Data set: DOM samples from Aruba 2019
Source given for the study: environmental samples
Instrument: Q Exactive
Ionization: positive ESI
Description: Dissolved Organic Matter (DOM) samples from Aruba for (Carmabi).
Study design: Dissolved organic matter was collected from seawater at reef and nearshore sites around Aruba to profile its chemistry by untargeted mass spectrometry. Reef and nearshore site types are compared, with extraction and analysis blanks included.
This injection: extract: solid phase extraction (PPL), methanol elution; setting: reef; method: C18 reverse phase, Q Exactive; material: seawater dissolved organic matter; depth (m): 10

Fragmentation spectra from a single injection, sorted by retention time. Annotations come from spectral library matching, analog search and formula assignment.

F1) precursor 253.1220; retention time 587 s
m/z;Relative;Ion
95.086;12;C7H11+
107.086;9;C8H11+
109.102;10;
121.101;8;C9H13+
135.117;17;
141.091;16;
153.127;7;
175.075;86;C11H11O2+ loss of C6H6
193.101;8;C15H13+ loss of C2H4O2
203.179;7;
207.081;11;C15H11O+ loss of C2H6O
209.190;9;
235.112;100;C17H15O+ loss of H2O
253.122;70;C17H17O2+ precursor
Assignment: Ion C17H17O2+, likely [M+H]+ of C17H16O2; structure open.

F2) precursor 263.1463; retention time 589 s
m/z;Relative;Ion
81.070;6;C6H9+
93.070;5;C7H9+
95.086;6;C7H11+
107.086;5;C8H11+
109.102;4;C8H13+
121.101;4;C9H13+
161.042;17;C10H9S+
163.058;4;C10H11S+
163.075;4;
175.058;31;C11H11S+ loss of C5H12O
189.073;40;C12H13S+ loss of C4H10O
203.089;23;C13H15S+ loss of C3H8O
217.104;5;C14H17S+ loss of C2H6O
263.146;100;C16H23OS+ precursor
Assignment: Ion C16H23OS+, likely [M+H]+ of C16H22OS; structure open.
Structure candidates for C16H22OS [M+H]+, most likely first: CC1(C)CCCC2(C)c3ccccc3S(=O)CC12 (in silico) 11%; none of these 89%

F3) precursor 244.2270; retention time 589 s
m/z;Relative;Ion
81.070;46;C6H9+
82.074;18;
83.086;23;C6H11+
85.102;17;C6H13+
95.086;67;C7H11+
96.089;29;
97.102;24;C7H13+
109.102;49;C8H13+
110.105;26;
123.117;30;C9H15+
124.120;30;
226.215;23;
227.201;100;C14H27O2+ loss of NH3
244.224;61;
Assignment: The ion is C14H30NO2+.

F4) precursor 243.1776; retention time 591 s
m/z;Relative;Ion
77.006;5;C2H5OS+
81.070;12;C6H9+
83.086;6;C6H11+
91.022;2;C3H7OS+
95.086;13;C7H11+
97.102;8;C7H13+
105.037;2;C4H9OS+
109.101;13;C8H13+
111.117;5;C8H15+
119.053;3;C5H11OS+
123.117;11;C9H15+
137.132;8;C10H17+
193.195;5;C14H25+ loss of H2OS
243.177;100;C14H27OS+ precursor
Assignment: The ion is C14H27OS+.

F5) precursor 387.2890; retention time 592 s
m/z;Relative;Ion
95.086;12;C7H11+
107.086;9;C8H11+
115.076;11;C6H11O2+
145.101;12;C11H13+
159.117;14;C12H15+
199.148;15;C15H19+
209.133;16;C16H17+
213.164;16;C16H21+
227.143;19;C16H19O+
227.179;10;
319.242;18;C24H31+ loss of CH8O3
337.252;21;C24H33O+ loss of CH6O2
369.279;100;C25H37O2+ loss of H2O
387.289;15;C25H39O3+ precursor
Assignment: The ion is C25H39O3+. Class: Steroids and steroid derivatives.

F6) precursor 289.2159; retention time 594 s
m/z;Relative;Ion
81.071;5;C6H9+
85.065;100;C5H9O+
95.086;7;C7H11+
107.086;3;
109.102;23;C8H13+
161.096;4;C11H13O+
163.112;5;C11H15O+
187.112;18;C13H15O+
215.143;11;C15H19O+ loss of C4H10O
243.174;5;C17H23O+ loss of C2H6O
253.195;6;C19H25+ loss of 2 H2O
271.172;4;
271.206;81;C19H27O+ loss of H2O
289.220;15;C19H29O2+ precursor
Assignment: The ion is C19H29O2+.

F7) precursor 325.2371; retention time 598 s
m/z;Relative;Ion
81.070;30;C6H9+
95.086;55;C7H11+
107.086;31;C8H11+
109.101;65;C8H13+
121.101;43;C9H13+
137.096;40;C9H13O+
151.112;29;C10H15O+
151.148;38;
177.128;30;C12H17O+
261.221;58;
279.232;56;
289.216;100;C19H29O2+ loss of 2 H2O
307.228;76;C19H31O3+ loss of H2O
325.236;27;C19H33O4+ precursor
Assignment: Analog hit: FA 18:2;O3 | [M+H-H2O]+ | delta +14.0157 | +CH2. That gives C19H33O4+. The link is tentative.

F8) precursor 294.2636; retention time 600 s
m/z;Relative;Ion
81.071;2;
85.102;20;C6H13+
89.060;100;
95.086;2;
99.081;2;
107.071;5;C4H11O3+
133.086;30;
151.096;77;C6H15O4+
161.132;3;
215.201;3;
277.238;23;C15H33O4+ loss of NH3
Assignment: Ion C15H36NO4+, likely [M+NH4]+ of C15H32O4; structure open. Class: Organooxygen compounds.
Structure candidates for C15H32O4 [M+NH4]+, most likely first: 2-[2-(2-nonoxyethoxy)ethoxy]ethanol, CCCCCCCCCOCCOCCOCCO 45%; 2-[2-[2-(7-methyloctoxy)ethoxy]ethoxy]ethanol, CC(C)CCCCCCOCCOCCOCCO 4%; none of these 51%

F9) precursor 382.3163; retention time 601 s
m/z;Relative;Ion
83.086;3;
85.102;18;C6H13+
89.060;100;C4H9O2+
95.086;3;
109.102;3;
133.086;57;C6H13O3+
151.097;6;C6H15O4+
177.112;10;C8H17O4+
195.123;4;
215.201;5;
239.149;29;C10H23O6+
259.226;3;
364.300;37;
365.290;28;C19H41O6+ loss of NH3
Assignment: Ion C19H44NO6+, likely [M+NH4]+ of C19H40O6; structure open. Class: Organooxygen compounds.
Structure candidates for C19H40O6 [M+NH4]+, most likely first: 3,6,9,12,15-Pentaoxatetracosan-1-ol, CCCCCCCCCOCCOCCOCCOCCOCCO 30%; CC(C)CCCCCCOCCOCCOCCOCCOCCO 5%; CCCCCC(C)CCOCCOCCOCCOCCOCCO 3%; none of these 62%

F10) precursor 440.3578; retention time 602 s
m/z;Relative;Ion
85.102;8;C6H13+
89.060;27;C4H9O2+
95.086;7;C7H11+
97.102;7;C7H13+
103.039;17;C4H7O3+
109.101;8;C8H13+
115.112;50;C7H15O+
117.091;43;C6H13O2+
123.081;7;C8H11O+
133.086;16;C6H13O3+
173.154;100;C10H21O2+
231.195;7;C13H27O3+
422.337;7;
423.333;12;C22H47O7+ loss of NH3
Assignment: Ion C22H50NO7+, likely [M+NH4]+ of C22H46O7; structure open. Class: Organooxygen compounds.
Structure candidates for C22H46O7 [M+NH4]+, most likely first: CCCCOCC(C)OCC(C)OCC(C)OCC(C)OCC(C)OCC(C)O 24%; CCCCOC(C)COC(C)COC(C)COC(C)COC(C)COC(C)CO 7%; none of these 69%

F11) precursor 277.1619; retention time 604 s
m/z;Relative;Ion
83.086;4;C6H11+
95.086;3;C7H11+
109.101;4;C8H13+
149.042;3;C9H9S+
161.042;8;C10H9S+
163.057;4;C10H11S+
175.058;16;C11H11S+
177.073;5;C11H13S+
189.073;24;C12H13S+ loss of C5H12O
191.089;3;C12H15S+ loss of C5H10O
203.089;26;C13H15S+ loss of C4H10O
217.104;15;C14H17S+ loss of C3H8O
231.120;4;C15H19S+ loss of C2H6O
277.162;100;C17H25OS+ precursor
Assignment: The ion is C17H25OS+.

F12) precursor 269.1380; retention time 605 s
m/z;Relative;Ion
81.070;15;C6H9+
95.086;22;C7H11+
109.101;25;C8H13+
121.101;12;C9H13+
123.117;22;C9H15+
135.117;11;C10H15+
137.132;10;C10H17+
149.132;15;C11H17+
153.055;12;C8H9O3+
163.148;12;C12H19+
209.117;100;C12H17O3+ loss of C2H4O2
219.211;18;
237.112;45;C13H17O4+ loss of CH4O
251.201;11;
Assignment: Ion C14H21O5+, likely [M+H]+ of C14H20O5; structure open.

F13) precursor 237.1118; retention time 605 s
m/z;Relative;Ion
81.071;15;C6H9+
93.070;19;C7H9+
95.086;23;C7H11+
107.086;28;C8H11+
109.102;22;C8H13+
111.044;25;C6H7O2+
121.101;31;C9H13+
135.117;17;C10H15+
145.101;19;C11H13+ loss of C2H4O4
153.054;20;C8H9O3+ loss of C5H8O
181.121;16;
191.106;21;
209.117;100;C12H17O3+ loss of CO
219.174;18;
Assignment: The ion is C13H17O4+.
Structure candidates for C13H16O4 [M+H]+, most likely first: CC1(C)CC(=O)C2=C(C1)OC1OC(=O)CC21C 11%; CC1(C)CC(=O)C2=C(C1)OC1(CCC(=O)O1)C2 6%; none of these 83%

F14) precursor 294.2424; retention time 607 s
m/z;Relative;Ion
79.055;25;C6H7+
81.070;29;C6H9+
93.070;32;C7H9+
95.050;27;C6H7O+
95.086;21;C7H11+
105.070;19;C8H9+
107.086;44;C8H11+
125.096;22;C8H13O+
133.101;21;C10H13+
135.081;21;C9H11O+
151.112;33;C10H15O+
161.132;21;C12H17+
170.117;96;C9H16NO2+
277.216;100;C18H29O2+ loss of NH3
Assignment: The ion is C18H32NO2+.

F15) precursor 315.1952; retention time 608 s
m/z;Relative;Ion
81.070;19;C6H9+
83.086;12;C6H11+
85.065;20;C5H9O+
95.086;29;C7H11+
109.101;22;C8H13+
121.101;13;C9H13+
133.101;17;C10H13+
176.152;17;
187.112;100;C13H15O+
213.204;12;
229.199;15;
269.190;13;C19H25O+ loss of CH2O2
298.246;37;
315.194;59;C20H27O3+ precursor
Assignment: The ion is C20H27O3+.

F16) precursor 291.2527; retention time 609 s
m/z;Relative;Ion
81.070;5;C6H9+
83.086;8;C6H11+
85.102;54;C6H13+
89.060;100;
95.086;7;C7H11+
107.086;7;C8H11+
109.101;7;C8H13+
121.101;5;C9H13+
133.086;22;
151.097;48;C6H15O4+
189.073;7;
193.122;7;
203.089;10;
249.185;5;
Assignment: Ion C16H35O4+, likely [M+H]+ of C16H34O4; structure open. Class: Organooxygen compounds.
Structure candidates for C16H34O4 [M+H]+, most likely first: 2-[2-(2-decoxyethoxy)ethoxy]ethanol, CCCCCCCCCCOCCOCCOCCO 30%; 2-[2-[2-(8-methylnonoxy)ethoxy]ethoxy]ethanol, CC(C)CCCCCCCOCCOCCOCCO 16%; 2-[2-[2-(7-methylnonoxy)ethoxy]ethoxy]ethanol, CCC(C)CCCCCCOCCOCCOCCO 6%; 2-[2-[2-(3-methylnonoxy)ethoxy]ethoxy]ethanol, CCCCCCC(C)CCOCCOCCOCCO 6%; none of these 42%

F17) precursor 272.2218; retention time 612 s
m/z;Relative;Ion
81.070;4;C6H9+
85.102;3;C6H13+
90.055;100;C3H8NO2+
95.086;9;C7H11+
109.101;4;C8H13+
110.105;3;
123.117;2;C9H15+
124.121;2;
137.133;2;
162.068;2;
254.161;2;
255.116;3;
Assignment: C15H29NO3, [M+H]+: CCCCCCCCCCCC(=O)NC(C)C(=O)O or an isomer (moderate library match). Alternative with the same formula: N-Dodecanoyl-N-methylglycine.

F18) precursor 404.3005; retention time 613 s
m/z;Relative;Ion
83.086;15;C6H11+
93.070;15;C7H9+
95.086;50;C7H11+
97.065;11;C6H9O+
107.086;34;C8H11+
109.101;34;C8H13+
121.101;27;C9H13+
125.096;8;C8H13O+
135.117;100;C10H15+
149.132;12;C11H17+
151.096;16;C6H15O4+
153.127;26;C10H17O+
179.091;17;C7H15O5+
191.179;24;C14H23+
Assignment: Ion C21H42NO6+, likely [M+NH4]+ of C21H38O6; structure open.

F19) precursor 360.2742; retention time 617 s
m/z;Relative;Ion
81.070;15;C6H9+
83.086;21;C6H11+
93.070;15;C7H9+
95.086;61;C7H11+
97.065;12;C6H9O+
107.086;35;C8H11+
109.101;43;C8H13+
121.101;35;C9H13+
123.117;12;C9H15+
135.117;100;C10H15+
149.132;16;C11H17+
153.127;26;C10H17O+
191.179;24;C14H23+
226.216;20;C14H28NO+
Assignment: The ion is C19H38NO5+.

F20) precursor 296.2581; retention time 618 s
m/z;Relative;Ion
81.070;51;C6H9+
83.086;24;C6H11+
93.070;35;C7H9+
95.086;58;C7H11+
107.086;34;C8H11+
109.101;36;C8H13+
121.101;41;C9H13+
135.117;44;C10H15+
153.127;58;C10H17O+
233.226;23;C17H29+ loss of CH5NO2
243.211;26;C18H27+ loss of 2 H2O + NH3
261.221;41;C18H29O+ loss of H2O + NH3
279.232;100;C18H31O2+ loss of NH3
296.260;20;C18H34NO2+ precursor
Assignment: The ion is C18H34NO2+.

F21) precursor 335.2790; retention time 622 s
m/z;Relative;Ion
81.071;20;C6H9+
85.102;21;C6H13+
89.060;100;
93.070;10;C7H9+
95.086;22;C7H11+
107.086;12;C8H11+
109.101;24;C8H13+
119.086;12;C9H11+
121.101;16;C9H13+
123.081;14;C8H11O+
123.117;12;C9H15+
133.086;35;
135.117;11;C10H15+
195.123;22;C8H19O5+
Assignment: Ion C18H39O5+, likely [M+H]+ of C18H38O5; structure open. Class: Organooxygen compounds.
Structure candidates for C18H38O5 [M+H]+, most likely first: 2-[2-[2-(2-decoxyethoxy)ethoxy]ethoxy]ethanol, CCCCCCCCCCOCCOCCOCCOCCO 30%; 2-[2-[2-[2-(3-methylnonoxy)ethoxy]ethoxy]ethoxy]ethanol, CCCCCCC(C)CCOCCOCCOCCOCCO 7%; 2-[2-[2-[2-(8-methylnonoxy)ethoxy]ethoxy]ethoxy]ethanol, CC(C)CCCCCCCOCCOCCOCCOCCO 6%; 2-[2-[2-[2-(7-methylnonoxy)ethoxy]ethoxy]ethoxy]ethanol, CCC(C)CCCCCCOCCOCCOCCOCCO 3%; none of these 54%

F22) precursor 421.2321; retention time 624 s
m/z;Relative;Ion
141.088;2;C6H14NaO2+
146.982;38;C2H5NaO4P+
203.044;6;C6H13NaO4P+
221.055;12;C6H15NaO5P+
321.144;32;C12H27NaO6P+
421.232;100;C18H39NaO7P+ precursor
Assignment: Ion C18H39NaO7P+, likely [M+Na]+ of C18H39O7P; structure open. Class: Organic phosphoric acids and derivatives.
Structure candidates for C18H39O7P [M+Na]+, most likely first: Tri(butoxyethyl)phosphate, CCCCOCCOP(=O)(OCCOCCCC)OCCOCCCC 17%; none of these 83%

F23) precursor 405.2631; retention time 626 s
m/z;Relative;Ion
81.070;2;
83.086;4;
85.065;2;
95.086;4;
107.086;2;
109.101;20;C8H13+
121.101;2;
127.112;21;C8H15O+
149.023;100;C8H5O3+
167.034;8;C8H7O4+
328.014;2;
405.261;13;C24H37O5+ precursor
Assignment: The ion is C24H37O5+. Class: Benzene and substituted derivatives.

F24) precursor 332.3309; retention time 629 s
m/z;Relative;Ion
81.070;2;C6H9+
91.055;39;C7H7+
93.070;1;
95.086;2;C7H11+
107.086;1;
109.101;1;
121.101;1;
135.117;1;
240.268;23;C16H34N+ loss of C7H8
332.331;100;C23H42N+ precursor
Assignment: The ion is C23H42N+. Class: Benzene and substituted derivatives.

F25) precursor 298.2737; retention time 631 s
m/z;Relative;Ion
81.070;88;C6H9+
83.086;50;C6H11+
85.102;25;C6H13+
95.086;100;C7H11+
97.102;55;C7H13+
109.101;57;C8H13+
111.117;21;C8H15+
123.117;30;C9H15+
133.101;22;C10H13+
137.133;25;C10H17+
155.143;54;C10H19O+
245.231;61;
263.242;60;
281.254;26;
Assignment: The ion is C18H36NO2+. Class: Fatty Acyls.

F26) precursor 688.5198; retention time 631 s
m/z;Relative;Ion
85.102;3;C6H13+
87.045;10;C4H7O2+
89.060;100;C4H9O2+
103.039;13;
117.091;2;C6H13O2+
131.070;4;C6H11O3+
133.086;70;C6H13O3+
175.096;2;C8H15O4+
177.112;19;C8H17O4+
221.138;3;C10H21O5+
283.175;2;C12H27O7+
503.306;11;C22H47O12+
Assignment: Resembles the [M+NH4]+ spectrum of Polidocanol (CCCCCCCCCCCCOCCOCCOCCOCCOCCOCCOCCOCCOCCO, m/z 600.4681); the precursor differs by +C4H8O2. So [M+NH4]+ of C34H70O12. Treat the relationship as a lead only.

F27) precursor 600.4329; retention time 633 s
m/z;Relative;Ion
87.045;6;C4H7O2+
89.060;100;C4H9O2+
103.039;4;
131.070;3;
133.086;80;C6H13O3+
177.112;21;C8H17O4+
221.138;4;C10H21O5+
283.175;3;
327.201;3;
371.227;3;
415.254;28;C18H39O10+
Assignment: Ion C29H62NO11+, likely [M+NH4]+ of C29H58O11; structure open.
Structure candidates for C29H58O11 [M+NH4]+, most likely first: CCCCCCCCCCCOCCOCCOCCOCCOCCOCCOCCOCCOCC(=O)O (in silico) 15%; CCCCCCCCCCC(=O)OCCOCCOCCOCCOCCOCCOCCOCCOCCO (in silico) 4%; none of these 81%

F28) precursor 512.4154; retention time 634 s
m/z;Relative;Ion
85.102;3;
87.045;3;
89.060;100;C4H9O2+
103.039;4;
133.086;78;C6H13O3+
177.112;17;C8H17O4+
221.138;3;
239.149;4;
283.175;4;
327.201;42;C14H31O8+
Assignment: Ion C26H58NO8+, likely [M+NH4]+ of C26H54O8; structure open. Class: Organooxygen compounds.
Structure candidates for C26H54O8 [M+NH4]+, most likely first: Dodecylheptaglycol, CCCCCCCCCCCCOCCOCCOCCOCCOCCOCCOCCO 30%; CCCCCCCCCCC(C)OCCOCCOCCOCCOCCOCCOCCO (in silico) 5%; none of these 65%

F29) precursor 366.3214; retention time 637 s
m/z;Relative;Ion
85.102;19;C6H13+
89.060;100;
107.071;6;C4H11O3+
133.086;50;
151.096;12;C6H15O4+
177.112;9;
195.123;68;C8H19O5+
209.138;2;
349.295;17;C19H41O5+ loss of NH3
Assignment: Ion C19H44NO5+, likely [M+NH4]+ of C19H40O5; structure open. Class: Organooxygen compounds.
Structure candidates for C19H40O5 [M+NH4]+, most likely first: 2-[2-[2-(2-undecoxyethoxy)ethoxy]ethoxy]ethanol, CCCCCCCCCCCOCCOCCOCCOCCO 49%; none of these 51%

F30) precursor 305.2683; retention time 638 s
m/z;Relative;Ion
83.086;3;
85.102;21;C6H13+
89.060;100;
97.102;2;
107.071;6;C4H11O3+
133.086;18;
151.096;28;C6H15O4+
175.057;3;
189.073;3;
203.089;3;
217.104;4;
231.120;4;
Assignment: Ion C17H37O4+, likely [M+H]+ of C17H36O4; structure open. Class: Organooxygen compounds.
Structure candidates for C17H36O4 [M+H]+, most likely first: 2-[2-(2-undecoxyethoxy)ethoxy]ethanol, CCCCCCCCCCCOCCOCCOCCO 27%; none of these 73%

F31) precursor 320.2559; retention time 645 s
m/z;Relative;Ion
81.070;8;C6H9+
83.086;8;C6H11+
89.060;14;
109.102;15;C8H13+
110.105;7;
114.092;6;C6H12NO+
149.132;6;C11H17+
218.107;7;
219.174;100;C15H23O+
220.178;7;
232.123;10;
261.221;17;C18H29O+ loss of H6NNaO
270.230;15;
320.254;47;C18H35NNaO2+ precursor
Assignment: The ion is C18H35NNaO2+. Class: Fatty Acyls. This ion alone may not settle the call.

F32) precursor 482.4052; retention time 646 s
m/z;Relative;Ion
83.086;4;
85.102;34;C6H13+
87.045;7;C4H7O2+
89.060;100;
97.102;3;
103.039;18;C4H7O3+
103.076;5;C5H11O2+
111.117;3;
133.086;63;
140.107;3;
177.112;20;
195.123;4;
283.175;26;C12H27O7+
465.379;27;C25H53O7+ loss of NH3
Assignment: Ion C25H56NO7+, likely [M+NH4]+ of C25H52O7; structure open. Class: Organooxygen compounds.
Structure candidates for C25H52O7 [M+NH4]+, most likely first: CCCCCCCCCCCCCOCCOCCOCCOCCOCCOCCO 30%; CC(C)CCCCCCCCCCOCCOCCOCCOCCOCCOCCO 9%; none of these 61%

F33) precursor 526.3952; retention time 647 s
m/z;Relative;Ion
85.102;27;C6H13+
87.045;7;C4H7O2+
89.060;100;C4H9O2+
97.102;3;
103.039;16;C4H7O3+
103.076;4;
111.117;4;C8H15+
117.091;5;C6H13O2+
133.086;71;C6H13O3+
177.112;18;C8H17O4+
221.138;4;
283.176;3;
327.201;16;C14H31O8+
509.406;16;
Assignment: Ion C26H56NO9+, likely [M+NH4]+ of C26H52O9; structure open.
Structure candidates for C26H52O9 [M+NH4]+, most likely first: CCCCCCCCCCCCOCCOCCOCCOCCOCCOCCOCC(=O)O 18%; none of these 82%
